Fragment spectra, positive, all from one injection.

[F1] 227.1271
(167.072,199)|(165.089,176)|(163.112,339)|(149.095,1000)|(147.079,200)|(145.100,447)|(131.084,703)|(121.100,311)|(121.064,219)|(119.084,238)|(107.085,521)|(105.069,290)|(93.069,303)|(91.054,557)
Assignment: Level 3: C12H18O4 | [M+H]+ | 12-hydroxyjasmonic acid or isomer | O=C(O)CC1CCC(=O)C1CC=CCCO. It comes off at 3.3 min.
Fragment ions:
- 91.054 = C7H7+ loss of C5H12O4
- 93.069 = C7H9+ loss of C5H10O4
- 105.069 = C8H9+ loss of C4H10O4
- 107.085 = C8H11+ loss of C4H8O4
- 119.084 = C9H11+ loss of C3H8O4
- 121.064 = C8H9O+ loss of C4H10O3
- 121.100 = C9H13+ loss of C3H6O4
- 131.084 = C10H11+ loss of C2H8O4
- 145.100 = C11H13+ loss of CH6O4
- 147.079 = C10H11O+ loss of C2H8O3
- 149.095 = C10H13O+ loss of C2H6O3
- 163.112 = C11H15O+ loss of CH2O2 + H2O
- 165.089 = C10H13O2+ loss of C2H6O2

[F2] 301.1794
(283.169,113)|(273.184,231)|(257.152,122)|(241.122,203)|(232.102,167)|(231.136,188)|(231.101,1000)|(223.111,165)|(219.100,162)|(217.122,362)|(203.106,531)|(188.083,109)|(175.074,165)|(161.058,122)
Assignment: The ion is C19H25O3+. (p = 1.00). It comes off at 5.4 min.
Fragment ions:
- 161.058 = C10H9O2+ loss of C9H16O
- 175.074 = C11H11O2+ loss of C8H14O
- 188.083 = C12H12O2+•
- 203.106 = C13H15O2+ loss of C6H10O
- 217.122 = C14H17O2+ loss of C5H8O
- 219.100 = C13H15O3+ loss of C6H10
- 223.111 = C16H15O+ loss of C3H10O2
- 231.101 = C14H15O3+ loss of C5H10
- 231.136 = C15H19O2+ loss of C4H6O
- 241.122 = C16H17O2+ loss of C3H8O
- 257.152 = C17H21O2+ loss of C2H4O
- 273.184 = C18H25O2+ loss of CO
- 283.169 = C19H23O2+ loss of H2O

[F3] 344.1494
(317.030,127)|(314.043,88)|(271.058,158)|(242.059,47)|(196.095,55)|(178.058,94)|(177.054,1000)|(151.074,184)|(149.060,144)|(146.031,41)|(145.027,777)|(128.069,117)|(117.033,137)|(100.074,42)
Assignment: Tentative: n-feruloyl-3-methoxytyramine (C19H21NO5, [M+H]+), O(C)c1cc(CCN=C(O)C=Cc2ccc(O)c(OC)c2)ccc1O, or a close isomer. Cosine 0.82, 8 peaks. It comes off at 4.5 min.
Fragment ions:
- 117.033 = C8H5O+
- 145.027 = C9H5O2+ loss of C10H17NO3
- 151.074 = C9H11O2+ loss of C10H11NO3
- 177.054 = C10H9O3+ loss of C9H13NO2

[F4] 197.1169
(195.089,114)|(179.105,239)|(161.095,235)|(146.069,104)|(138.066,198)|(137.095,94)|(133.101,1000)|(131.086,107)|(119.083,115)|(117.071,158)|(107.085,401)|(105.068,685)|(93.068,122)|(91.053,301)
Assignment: [M+H]+ of C11H16O3. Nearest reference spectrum Loliolide, CC1(C)CC(O)CC2(C)OC(=O)C=C12; the fit is partial, so an isomer is as likely. It comes off at 3.5 min.
Fragment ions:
- 91.053 = C7H7+ loss of C4H10O3
- 105.068 = C8H9+ loss of C3H8O3
- 107.085 = C8H11+ loss of C3H6O3
- 131.086 = C10H11+ loss of CH6O3
- 133.101 = C10H13+ loss of CH2O2 + H2O
- 137.095 = C9H13O+ loss of C2H4O2
- 161.095 = C11H13O+ loss of 2 H2O
- 179.105 = C11H15O2+ loss of H2O

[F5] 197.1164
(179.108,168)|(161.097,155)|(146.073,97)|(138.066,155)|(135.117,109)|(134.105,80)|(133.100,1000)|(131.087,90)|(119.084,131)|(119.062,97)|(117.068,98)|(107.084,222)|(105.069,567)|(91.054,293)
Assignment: Tentative: Loliolide (C11H16O3, [M+H]+), CC1(C)CC(O)CC2(C)OC(=O)C=C12, or a close isomer. It comes off at 3.5 min.
Fragment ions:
- 91.054 = C7H7+ loss of C4H10O3
- 105.069 = C8H9+ loss of C3H8O3
- 107.084 = C8H11+ loss of C3H6O3
- 119.084 = C9H11+ loss of C2H6O3
- 133.100 = C10H13+ loss of CH2O2 + H2O
- 135.117 = C10H15+ loss of CH2O3

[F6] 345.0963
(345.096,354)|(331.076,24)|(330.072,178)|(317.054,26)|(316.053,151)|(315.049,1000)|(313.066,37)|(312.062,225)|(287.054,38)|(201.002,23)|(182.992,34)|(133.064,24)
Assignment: Level 2: Nevadensin | C18H16O7 | [M+H]+ | COc1ccc(-c2cc(=O)c3c(O)c(OC)c(O)c(OC)c3o2)cc1. It comes off at 5.8 min.
Fragment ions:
- 133.064 = C9H9O+
- 201.002 = C7H5O7+ loss of C11H12
- 287.054 = C15H11O6+ loss of C3H6O
- 312.062 = C17H12O6+•
- 315.049 = C16H11O7+ loss of C2H6
- 330.072 = C17H14O7+•
- 345.096 = C18H17O7+ (precursor)

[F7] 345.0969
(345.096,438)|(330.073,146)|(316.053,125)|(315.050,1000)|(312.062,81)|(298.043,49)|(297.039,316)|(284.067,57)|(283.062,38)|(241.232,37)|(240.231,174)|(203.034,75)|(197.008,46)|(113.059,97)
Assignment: Level 3: related to the [M+H]+ ion of 5-Demethylnobiletin, COc1ccc(-c2cc(=O)c3c(O)c(OC)c(OC)c(OC)c3o2)cc1OC, with -C2H4O (-44.0262 Da). That gives C18H16O7 ([M+H]+). The link is tentative. It comes off at 5.7 min.
Fragment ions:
- 197.008 = C8H5O6+ loss of C10H12O
- 297.039 = C16H9O6+ loss of C2H8O
- 315.050 = C16H11O7+ loss of C2H6
- 330.073 = C17H14O7+•
- 345.096 = C18H17O7+ (precursor)

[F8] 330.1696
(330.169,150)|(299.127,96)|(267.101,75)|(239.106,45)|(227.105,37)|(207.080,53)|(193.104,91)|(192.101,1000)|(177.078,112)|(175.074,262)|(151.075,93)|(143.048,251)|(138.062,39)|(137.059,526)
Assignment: Putatively Reticuline (C19H23NO4, [M+H]+): COc1ccc(CC2c3cc(O)c(OC)cc3CCN2C)cc1O. It comes off at 3.4 min.
Fragment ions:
- 137.059 = C8H9O2+ (piece *Cc1ccc(OC)c(O)c1)
- 143.048 = C10H7O+ loss of C9H17NO3
- 151.075 = C9H11O2+ loss of C10H13NO2
- 175.074 = C11H11O2+ loss of C8H13NO2
- 177.078 = C10H11NO2+•
- 192.101 = C11H14NO2+ (piece *C1c2cc(O)c(OC)cc2CCN1C)
- 227.105 = C15H15O2+ loss of C4H9NO2
- 239.106 = C16H15O2+ loss of C3H9NO2
- 267.101 = C17H15O3+ loss of C2H9NO
- 299.127 = C18H19O4+ loss of CH5N
- 330.169 = C19H24NO4+ (precursor)

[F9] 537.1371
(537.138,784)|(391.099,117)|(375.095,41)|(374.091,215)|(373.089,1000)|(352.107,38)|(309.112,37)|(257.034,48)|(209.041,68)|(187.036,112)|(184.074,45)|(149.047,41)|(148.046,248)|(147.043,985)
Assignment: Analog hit: 2-({6-O-[(2E)-3-(4-Hydroxyphenyl)-2-propenoyl]-beta-D-glucopyranosyl}oxy)-3-phenylacrylic acid | O=C(C=Cc1ccc(O)cc1)OCC1OC(OC(=Cc2ccccc2)C(=O)O)C(O)C(O)C1O | [M+Na]+ | delta +42.0106 | +C2H2O. So [M+Na]+ of C26H26O11. The formula is firmer than the structure. It comes off at 5.1 min.
Fragment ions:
- 147.043 = C9H7O2+
- 187.036 = C9H8NaO3+
- 209.041 = C8H10NaO5+
- 537.138 = C26H26NaO11+ (precursor)

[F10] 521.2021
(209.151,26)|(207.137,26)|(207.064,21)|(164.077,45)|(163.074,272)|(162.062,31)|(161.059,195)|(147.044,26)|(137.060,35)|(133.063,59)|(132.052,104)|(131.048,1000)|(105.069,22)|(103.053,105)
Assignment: The ion is C26H33O11+. (p = 1.00). It comes off at 3.3 min.
Fragment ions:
- 103.053 = C8H7+
- 131.048 = C9H7O+
- 133.063 = C9H9O+
- 161.059 = C10H9O2+
- 163.074 = C10H11O2+

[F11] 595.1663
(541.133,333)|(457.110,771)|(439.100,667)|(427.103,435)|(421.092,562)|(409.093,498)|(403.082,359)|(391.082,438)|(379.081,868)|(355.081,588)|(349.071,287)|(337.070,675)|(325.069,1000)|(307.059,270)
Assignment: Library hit: Vicenin 2; C27H30O15; [M+H]+; O=c1cc(-c2ccc(O)cc2)oc2c(C3OC(CO)C(O)C(O)C3O)c(O)c(C3OC(CO)C(O)C(O)C3O)c(O)c12. Alternative with the same formula: 5,7-dihydroxy-3-(4-hydroxyphenyl)-6,8-bis[3,4,5-trihydroxy-6-(hydroxymethyl)oxan-2-yl]chromen-4-one (O=c1c(-c2ccc(O)cc2)coc2c(C3OC(CO)C(O)C(O)C3O)c(O)c(C3OC(CO)C(O)C(O)C3O)c(O)c12). It comes off at 3.4 min.
Fragment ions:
- 307.059 = C18H11O5+
- 325.069 = C18H13O6+
- 337.070 = C19H13O6+
- 355.081 = C19H15O7+
- 391.082 = C15H19O12+
- 403.082 = C16H19O12+ loss of C11H12O3
- 409.093 = C15H21O13+ loss of C12H10O2
- 421.092 = C16H21O13+ loss of C11H10O2
- 457.110 = C23H21O10+ loss of C4H10O5
- 541.133 = C27H25O12+ loss of 3 H2O

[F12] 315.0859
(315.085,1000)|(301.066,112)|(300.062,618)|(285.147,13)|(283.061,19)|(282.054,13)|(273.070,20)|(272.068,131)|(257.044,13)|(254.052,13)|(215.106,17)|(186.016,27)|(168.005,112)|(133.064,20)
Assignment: [M+H]+ of C17H14O6: Pectolinarigenin, COc1ccc(-c2cc(=O)c3c(O)c(OC)c(O)cc3o2)cc1, or an isomer much like it. (p = 0.93). It comes off at 5.6 min.
Ranked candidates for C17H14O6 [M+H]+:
- Pectolinarigenin, COc1ccc(-c2cc(=O)c3c(O)c(OC)c(O)cc3o2)cc1 0.47
- ladanein, COc1ccc(-c2cc(=O)c3c(O)c(O)c(OC)cc3o2)cc1 0.07
- not listed 0.46
Fragment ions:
- 168.005 = C7H4O5+•
- 272.068 = C15H12O5+•
- 300.062 = C16H12O6+•
- 315.085 = C17H15O6+ (precursor)

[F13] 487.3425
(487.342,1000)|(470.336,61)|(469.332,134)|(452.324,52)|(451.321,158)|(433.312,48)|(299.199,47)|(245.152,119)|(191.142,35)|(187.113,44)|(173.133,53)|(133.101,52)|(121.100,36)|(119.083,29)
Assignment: Likely formula C30H46O5 ([M+H]+, ion C30H47O5+). (p = 0.90). It comes off at 4.9 min.
Ranked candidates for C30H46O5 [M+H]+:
- 11-Anhydro-16-oxoalisol A, CC(CC(O)C(O)C(C)(C)O)C1=C2C=CC3C4(C)CCC(=O)C(C)(C)C4CCC3(C)C2(C)CC1=O 0.30
- CC1(C(=O)O)CCC2(C)CCC3(C)C(=CC(=O)C4C5(C)CC(O)C(O)C(C)(C)C5CCC43C)C2C1 0.11
- not listed 0.59
Fragment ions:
- 121.100 = C9H13+
- 133.101 = C10H13+
- 173.133 = C13H17+
- 191.142 = C13H19O+
- 245.152 = C16H21O2+
- 299.199 = C20H27O2+ loss of C10H20O3
- 451.321 = C30H43O3+ loss of 2 H2O
- 487.342 = C30H47O5+ (precursor)

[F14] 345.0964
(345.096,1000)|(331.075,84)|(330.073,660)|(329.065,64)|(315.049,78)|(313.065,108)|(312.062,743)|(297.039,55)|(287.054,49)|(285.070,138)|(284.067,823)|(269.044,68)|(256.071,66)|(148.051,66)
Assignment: Likely formula C18H16O7 ([M+H]+, ion C18H17O7+). Likely class: Flavonoids. (p = 1.00). It comes off at 5.5 min.
Ranked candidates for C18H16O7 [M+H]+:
- Cirsilineol, COc1cc(-c2cc(=O)c3c(O)c(OC)c(OC)cc3o2)ccc1O 0.50
- Eupatorin, COc1ccc(-c2cc(=O)c3c(O)c(OC)c(OC)cc3o2)cc1O 0.31
- not listed 0.19
Fragment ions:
- 269.044 = C15H9O5+ loss of C3H8O2
- 284.067 = C16H12O5+•
- 287.054 = C15H11O6+ loss of C3H6O
- 297.039 = C16H9O6+ loss of C2H8O
- 312.062 = C17H12O6+•
- 315.049 = C16H11O7+ loss of C2H6
- 329.065 = C17H13O7+ loss of CH4
- 330.073 = C17H14O7+•
- 345.096 = C18H17O7+ (precursor)

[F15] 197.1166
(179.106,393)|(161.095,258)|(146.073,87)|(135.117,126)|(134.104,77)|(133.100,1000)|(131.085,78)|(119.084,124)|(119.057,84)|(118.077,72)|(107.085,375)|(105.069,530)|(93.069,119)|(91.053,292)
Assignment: [M+H]+ of Loliolide (C11H16O3); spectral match. CC1(C)CC(O)CC2(C)OC(=O)C=C12. It comes off at 3.7 min.
Fragment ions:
- 91.053 = C7H7+ loss of C4H10O3
- 93.069 = C7H9+ loss of C4H8O3
- 105.069 = C8H9+ loss of C3H8O3
- 107.085 = C8H11+ loss of C3H6O3
- 119.084 = C9H11+ loss of C2H6O3
- 131.085 = C10H11+ loss of CH6O3
- 133.100 = C10H13+ loss of CH2O2 + H2O
- 135.117 = C10H15+ loss of CH2O3
- 161.095 = C11H13O+ loss of 2 H2O
- 179.106 = C11H15O2+ loss of H2O

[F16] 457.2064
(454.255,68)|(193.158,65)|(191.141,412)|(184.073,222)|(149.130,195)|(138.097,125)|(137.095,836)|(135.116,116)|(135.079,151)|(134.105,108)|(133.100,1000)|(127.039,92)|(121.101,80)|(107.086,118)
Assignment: Likely formula C22H32O10 ([M+H]+, ion C22H33O10+). (p = 0.93). It comes off at 4.3 min.
Ranked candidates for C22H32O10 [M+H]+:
- CC1=CC(=O)CC(C)(C)C1C=CC(C)OC1OC(COC(=O)CC(=O)O)C(O)C(O)C1O (in silico) 0.21
- not listed 0.79
Fragment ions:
- 107.086 = C8H11+
- 121.101 = C9H13+
- 127.039 = C6H7O3+
- 133.100 = C10H13+
- 135.079 = C9H11O+
- 135.116 = C10H15+
- 137.095 = C9H13O+
- 149.130 = C11H17+
- 184.073 = C9H12O4+•
- 191.141 = C13H19O+
- 193.158 = C13H21O+

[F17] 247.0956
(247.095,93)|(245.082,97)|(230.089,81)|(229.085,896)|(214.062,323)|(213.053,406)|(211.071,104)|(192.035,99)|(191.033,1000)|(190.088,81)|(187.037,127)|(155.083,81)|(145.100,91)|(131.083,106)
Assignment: Likely formula C14H14O4 ([M+H]+, ion C14H15O4+). (p = 0.96). It comes off at 4.6 min.
Fragment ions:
- 145.100 = C11H13+ loss of C3H2O4
- 187.037 = C11H7O3+ loss of C3H8O
- 191.033 = C10H7O4+ loss of C4H8
- 213.053 = C13H9O3+ loss of CH6O
- 214.062 = C13H10O3+•
- 229.085 = C14H13O3+ loss of H2O
- 247.095 = C14H15O4+ (precursor)

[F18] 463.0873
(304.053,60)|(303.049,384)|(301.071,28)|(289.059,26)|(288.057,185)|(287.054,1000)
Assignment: The ion is C21H19O12+. (p = 0.99). It comes off at 3.8 min.
Ranked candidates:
- O=C(O)C1OC(Oc2cc3c(O)cc(O)cc3[o+]c2-c2ccc(O)c(O)c2)C(O)C(O)C1O as [M]+ 0.10
- O=C(O)C1OC(Oc2cc(O)c3cc(O)c(-c4ccc(O)c(O)c4)[o+]c3c2)C(O)C(O)C1O as [M]+ 0.05
- Luteolin 7-glucuronide, O=C(O)C1OC(Oc2cc(O)c3c(=O)cc(-c4ccc(O)c(O)c4)oc3c2)C(O)C(O)C1O as [M+H]+ 0.04
- not listed 0.81
Fragment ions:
- 287.054 = C15H11O6+ loss of C6H8O6
- 303.049 = C15H11O7+ loss of C6H8O5

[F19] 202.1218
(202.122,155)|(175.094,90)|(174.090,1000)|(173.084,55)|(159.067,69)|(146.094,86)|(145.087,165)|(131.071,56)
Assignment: Likely formula C13H15NO ([M+H]+, ion C13H16NO+). Likely class: Quinolines and derivatives. (p = 0.92). It comes off at 3.8 min.
Ranked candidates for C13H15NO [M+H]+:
- 6-ethoxy-2,4-dimethylquinoline, CCOc1ccc2nc(C)cc(C)c2c1 0.53
- not listed 0.47
Fragment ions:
- 145.087 = C10H11N+•
- 174.090 = C11H12NO+ loss of C2H4
- 202.122 = C13H16NO+ (precursor)

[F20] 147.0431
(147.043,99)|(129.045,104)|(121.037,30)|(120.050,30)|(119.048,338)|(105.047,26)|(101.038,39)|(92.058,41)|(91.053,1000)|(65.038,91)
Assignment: The ion is C9H7O2+. (p = 1.00). It comes off at 5.2 min.
Fragment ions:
- 65.038 = C5H5+ loss of C4H2O2
- 91.053 = C7H7+ loss of C2O2
- 119.048 = C8H7O+ loss of CO
- 147.043 = C9H7O2+ (precursor)

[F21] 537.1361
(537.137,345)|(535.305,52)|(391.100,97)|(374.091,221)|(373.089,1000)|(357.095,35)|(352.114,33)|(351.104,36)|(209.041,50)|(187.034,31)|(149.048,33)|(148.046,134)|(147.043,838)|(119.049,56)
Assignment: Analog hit: 2-({6-O-[(2E)-3-(4-Hydroxyphenyl)-2-propenoyl]-beta-D-glucopyranosyl}oxy)-3-phenylacrylic acid | O=C(C=Cc1ccc(O)cc1)OCC1OC(OC(=Cc2ccccc2)C(=O)O)C(O)C(O)C1O | [M+Na]+ | delta +42.0106 | +C2H2O. That gives C26H26O11 ([M+Na]+). The formula is firmer than the structure. It comes off at 5.2 min.
Fragment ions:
- 119.049 = C8H7O+
- 147.043 = C9H7O2+
- 209.041 = C8H10NaO5+
- 537.137 = C26H26NaO11+ (precursor)

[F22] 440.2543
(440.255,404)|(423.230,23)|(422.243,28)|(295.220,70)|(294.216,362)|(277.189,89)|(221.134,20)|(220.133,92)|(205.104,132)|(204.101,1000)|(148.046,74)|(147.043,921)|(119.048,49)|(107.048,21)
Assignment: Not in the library, but it fragments like Dicoumaroyl Spermidine (O=C(C=Cc1ccc(O)cc1)NCCCCNCCCNC(=O)C=Cc1ccc(O)cc1) offset by +2.0157 = +H2. That gives C25H33N3O4 ([M+H]+). Likely change: two more hydrogens (a reduced form). The scaffold is a hypothesis. It comes off at 3.7 min.
Fragment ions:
- 119.048 = C8H7O+
- 147.043 = C9H7O2+
- 204.101 = C12H14NO2+
- 277.189 = C16H25N2O2+ loss of C9H9NO2
- 294.216 = C16H28N3O2+ loss of C9H6O2
- 422.243 = C25H32N3O3+ loss of H2O
- 440.255 = C25H34N3O4+ (precursor)

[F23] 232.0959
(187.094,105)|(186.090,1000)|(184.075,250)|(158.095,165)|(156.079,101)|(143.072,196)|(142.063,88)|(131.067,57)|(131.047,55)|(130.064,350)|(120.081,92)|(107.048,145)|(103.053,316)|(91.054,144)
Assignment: Likely formula C13H13NO3 ([M+H]+, ion C13H14NO3+). (p = 0.92). It comes off at 3.6 min.
Ranked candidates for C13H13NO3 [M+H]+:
- 2-(furan-2-ylamino)-3-phenylpropanoic acid, O=C(O)C(Cc1ccccc1)Nc1ccco1 0.14
- O=C(O)C(Cc1ccccc1)N1CC=CC1=O (in silico) 0.14
- 2-(but-3-ynoylamino)-3-phenylpropanoic acid, C#CCC(=O)NC(Cc1ccccc1)C(=O)O 0.03
- not listed 0.69
Fragment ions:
- 91.054 = C7H7+ loss of C6H7NO3
- 103.053 = C8H7+ loss of C5H7NO3
- 107.048 = C7H7O+ loss of C6H7NO2
- 120.081 = C8H10N+ loss of C5H4O3
- 130.064 = C9H8N+ loss of C4H6O3
- 131.047 = C9H7O+ loss of C4H7NO2
- 142.063 = C10H8N+ loss of C3H6O3
- 143.072 = C10H9N+•
- 156.079 = C11H10N+ loss of C2H4O3
- 158.095 = C11H12N+ loss of C2H2O3
- 184.075 = C12H10NO+ loss of CH4O2
- 186.090 = C12H12NO+ loss of CH2O2

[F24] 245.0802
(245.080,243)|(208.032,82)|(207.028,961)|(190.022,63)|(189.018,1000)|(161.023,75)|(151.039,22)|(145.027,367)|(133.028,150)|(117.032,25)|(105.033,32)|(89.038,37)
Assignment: Likely formula C14H12O4 ([M+H]+, ion C14H13O4+). (p = 0.99). It comes off at 5.2 min.
Ranked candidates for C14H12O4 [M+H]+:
- 2,2-dimethyl-3H-pyrano[2,3-f]chromene-4,8-dione, CC1(C)CC(=O)c2ccc3oc(=O)ccc3c2O1 0.11
- Graveolone, CC1(C)CC(=O)c2cc3ccc(=O)oc3cc2O1 0.05
- CC1(C)CC(=O)c2c(ccc3ccc(=O)oc23)O1 (in silico) 0.05
- not listed 0.79
Fragment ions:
- 133.028 = C8H5O2+ loss of C6H8O2
- 145.027 = C9H5O2+ loss of C5H8O2
- 161.023 = C9H5O3+ loss of C5H8O
- 245.080 = C14H13O4+ (precursor)

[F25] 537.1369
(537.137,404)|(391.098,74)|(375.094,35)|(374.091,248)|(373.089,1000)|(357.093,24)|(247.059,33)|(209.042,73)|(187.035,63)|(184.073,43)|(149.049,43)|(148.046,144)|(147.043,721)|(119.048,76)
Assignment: Level 3: related to the [M+Na]+ ion of 2-({6-O-[(2E)-3-(4-Hydroxyphenyl)-2-propenoyl]-beta-D-glucopyranosyl}oxy)-3-phenylacrylic acid, O=C(C=Cc1ccc(O)cc1)OCC1OC(OC(=Cc2ccccc2)C(=O)O)C(O)C(O)C1O, with +C2H2O (+42.0106 Da). Formula C26H26O11, [M+Na]+. The formula is firmer than the structure. It comes off at 5.2 min.
Fragment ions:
- 119.048 = C8H7O+
- 147.043 = C9H7O2+
- 187.035 = C9H8NaO3+
- 537.137 = C26H26NaO11+ (precursor)

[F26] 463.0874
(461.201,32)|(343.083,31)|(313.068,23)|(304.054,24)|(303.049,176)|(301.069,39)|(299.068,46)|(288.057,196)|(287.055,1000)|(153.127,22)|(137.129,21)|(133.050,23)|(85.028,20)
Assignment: The ion is C21H19O12+. (p = 0.99). It comes off at 3.9 min.
Ranked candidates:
- O=C(O)C1OC(Oc2cc3c(O)cc(O)cc3[o+]c2-c2ccc(O)c(O)c2)C(O)C(O)C1O as [M]+ 0.10
- O=C(O)C1OC(Oc2cc(O)c3cc(O)c(-c4ccc(O)c(O)c4)[o+]c3c2)C(O)C(O)C1O as [M]+ 0.05
- Luteolin 7-glucuronide, O=C(O)C1OC(Oc2cc(O)c3c(=O)cc(-c4ccc(O)c(O)c4)oc3c2)C(O)C(O)C1O as [M+H]+ 0.04
- not listed 0.81
Fragment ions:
- 287.055 = C15H11O6+ loss of C6H8O6
- 299.068 = C20H11O3+ loss of CH8O9
- 303.049 = C15H11O7+ loss of C6H8O5

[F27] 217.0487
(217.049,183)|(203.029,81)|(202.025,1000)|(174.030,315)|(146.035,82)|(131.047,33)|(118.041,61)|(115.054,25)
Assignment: Putatively Bergapten (C12H8O4, [M+H]+): COc1c2ccoc2cc2oc(=O)ccc12 Could also be Isobergaptene (COc1cc2occc2c2oc(=O)ccc12). It comes off at 5.2 min.
Fragment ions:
- 115.054 = C9H7+ loss of C3H2O4
- 131.047 = C9H7O+ loss of C3H2O3
- 174.030 = C10H6O3+•
- 202.025 = C11H6O4+•
- 217.049 = C12H9O4+ (precursor)

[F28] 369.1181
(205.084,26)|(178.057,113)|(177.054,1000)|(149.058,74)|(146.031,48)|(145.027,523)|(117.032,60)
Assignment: Neutral formula C17H20O9 ([M+H]+); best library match 4-Feruloylquinic acid, SMILES COc1cc(C=CC(=O)OC2C(O)CC(O)(C(=O)O)CC2O)ccc1O. Could also be 3-O-Feruloylquinic acid (COc1cc(C=CC(=O)OC2CC(O)(C(=O)O)CC(O)C2O)ccc1O). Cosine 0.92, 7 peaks. It comes off at 3.4 min.
Fragment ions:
- 117.032 = C8H5O+
- 145.027 = C9H5O2+
- 149.058 = C9H9O2+
- 177.054 = C10H9O3+ loss of C7H12O6

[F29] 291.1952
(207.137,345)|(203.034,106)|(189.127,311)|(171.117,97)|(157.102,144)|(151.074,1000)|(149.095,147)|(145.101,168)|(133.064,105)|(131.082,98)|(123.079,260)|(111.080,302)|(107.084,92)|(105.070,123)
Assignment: The ion is C18H27O3+. (p = 0.99). It comes off at 5.6 min.
Fragment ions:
- 105.070 = C8H9+ loss of C10H18O3
- 107.084 = C8H11+ loss of C10H16O3
- 111.080 = C7H11O+ loss of C11H16O2
- 123.079 = C8H11O+ loss of C10H16O2
- 133.064 = C9H9O+ loss of C9H18O2
- 145.101 = C11H13+ loss of C7H14O3
- 149.095 = C10H13O+ loss of C8H14O2
- 151.074 = C9H11O2+ loss of C9H16O
- 171.117 = C13H15+ loss of C5H12O3
- 189.127 = C13H17O+ loss of C5H10O2
- 207.137 = C13H19O2+ loss of C5H8O

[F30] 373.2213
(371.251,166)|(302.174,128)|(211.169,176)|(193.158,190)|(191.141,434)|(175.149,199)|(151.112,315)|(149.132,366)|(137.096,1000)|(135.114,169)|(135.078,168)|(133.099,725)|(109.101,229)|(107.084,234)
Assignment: Likely formula C19H32O7 ([M+H]+, ion C19H33O7+). (p = 0.90). It comes off at 4.0 min.
Fragment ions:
- 107.084 = C8H11+
- 109.101 = C8H13+
- 133.099 = C10H13+
- 137.096 = C9H13O+
- 149.132 = C11H17+
- 191.141 = C13H19O+ loss of C6H14O6
- 193.158 = C13H21O+ loss of C6H12O6
- 211.169 = C13H23O2+ loss of C6H10O5

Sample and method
Source given for the study: food metagenome
Mass spectrometer: maXis
Study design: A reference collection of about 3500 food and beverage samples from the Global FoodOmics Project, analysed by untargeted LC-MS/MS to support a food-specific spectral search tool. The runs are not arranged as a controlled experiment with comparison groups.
Extract: ethanol
Method: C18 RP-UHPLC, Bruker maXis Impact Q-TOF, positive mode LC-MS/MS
Material: food and beverage
Dataset: Global Foodomics dataset 3500
